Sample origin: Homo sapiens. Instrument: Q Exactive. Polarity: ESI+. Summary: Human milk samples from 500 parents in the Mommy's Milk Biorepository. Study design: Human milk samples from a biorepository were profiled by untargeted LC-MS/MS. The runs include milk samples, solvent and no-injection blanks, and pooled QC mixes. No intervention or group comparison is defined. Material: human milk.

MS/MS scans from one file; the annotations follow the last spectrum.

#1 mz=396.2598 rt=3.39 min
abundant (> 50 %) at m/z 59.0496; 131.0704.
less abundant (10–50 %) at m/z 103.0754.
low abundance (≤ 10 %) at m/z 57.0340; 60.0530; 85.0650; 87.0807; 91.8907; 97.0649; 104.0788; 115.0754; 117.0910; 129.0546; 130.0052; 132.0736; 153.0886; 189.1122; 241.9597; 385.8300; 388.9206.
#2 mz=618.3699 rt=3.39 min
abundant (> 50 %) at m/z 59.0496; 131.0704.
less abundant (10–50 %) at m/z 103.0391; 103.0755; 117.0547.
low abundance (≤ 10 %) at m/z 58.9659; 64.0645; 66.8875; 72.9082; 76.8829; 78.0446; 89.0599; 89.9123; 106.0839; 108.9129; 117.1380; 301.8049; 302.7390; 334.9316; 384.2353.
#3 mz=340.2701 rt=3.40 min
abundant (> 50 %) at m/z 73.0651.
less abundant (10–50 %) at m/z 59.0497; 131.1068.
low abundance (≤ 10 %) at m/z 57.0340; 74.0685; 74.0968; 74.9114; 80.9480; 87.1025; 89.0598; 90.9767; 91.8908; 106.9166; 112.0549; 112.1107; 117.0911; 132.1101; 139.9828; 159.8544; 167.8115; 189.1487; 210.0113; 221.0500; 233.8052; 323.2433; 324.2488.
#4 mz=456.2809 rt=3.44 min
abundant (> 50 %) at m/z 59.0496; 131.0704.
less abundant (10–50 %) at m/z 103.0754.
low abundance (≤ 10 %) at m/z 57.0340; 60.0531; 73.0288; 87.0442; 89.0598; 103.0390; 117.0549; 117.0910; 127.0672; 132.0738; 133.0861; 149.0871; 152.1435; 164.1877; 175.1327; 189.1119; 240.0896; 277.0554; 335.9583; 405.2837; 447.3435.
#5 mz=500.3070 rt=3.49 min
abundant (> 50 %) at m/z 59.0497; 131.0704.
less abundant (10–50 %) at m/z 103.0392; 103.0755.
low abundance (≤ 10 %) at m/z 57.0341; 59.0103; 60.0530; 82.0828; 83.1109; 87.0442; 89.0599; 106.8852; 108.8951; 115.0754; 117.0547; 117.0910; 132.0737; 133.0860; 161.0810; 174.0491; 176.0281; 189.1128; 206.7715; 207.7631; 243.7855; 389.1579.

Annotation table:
1 (396.2598): Likely formula C18H34O8 ([M+NH4]+, ion C18H38NO8+).
Fragment ions: 59.0496 = C3H7O+; 103.0754 = C5H11O2+; 115.0754 = C6H11O2+; 131.0704 = C6H11O3+
2 (618.3699): Level 4: C27H52O14 | [M+NH4]+.
Fragment ions: 59.0496 = C3H7O+; 89.0599 = C4H9O2+; 103.0391 = C4H7O3+; 103.0755 = C5H11O2+; 117.0547 = C5H9O3+; 131.0704 = C6H11O3+
3 (340.2701): Likely formula C16H34O6 ([M+NH4]+, ion C16H38NO6+). (p = 0.98).
Ranked candidates for C16H34O6 [M+NH4]+: COCC(C)OCC(C)OCC(C)OCC(C)OCC(C)O 18%; COC(C)COC(C)COC(C)COC(C)COC(C)CO 12%; none of these 70%
Fragment ions: 59.0497 = C3H7O+; 73.0651 = C4H9O+; 131.1068 = C7H15O2+; 323.2433 = C16H35O6+ (NH3 lost)
4 (456.2809): Likely formula C20H38O10 ([M+NH4]+, ion C20H42NO10+).
Fragment ions: 59.0496 = C3H7O+; 89.0598 = C4H9O2+; 103.0754 = C5H11O2+; 117.0549 = C5H9O3+; 117.0910 = C6H13O2+; 131.0704 = C6H11O3+; 133.0861 = C6H13O3+
5 (500.3070): Likely formula C22H42O11 ([M+NH4]+, ion C22H46NO11+). (p = 0.97).
Fragment ions: 59.0497 = C3H7O+; 89.0599 = C4H9O2+; 103.0392 = C4H7O3+; 103.0755 = C5H11O2+; 117.0547 = C5H9O3+; 117.0910 = C6H13O2+; 131.0704 = C6H11O3+
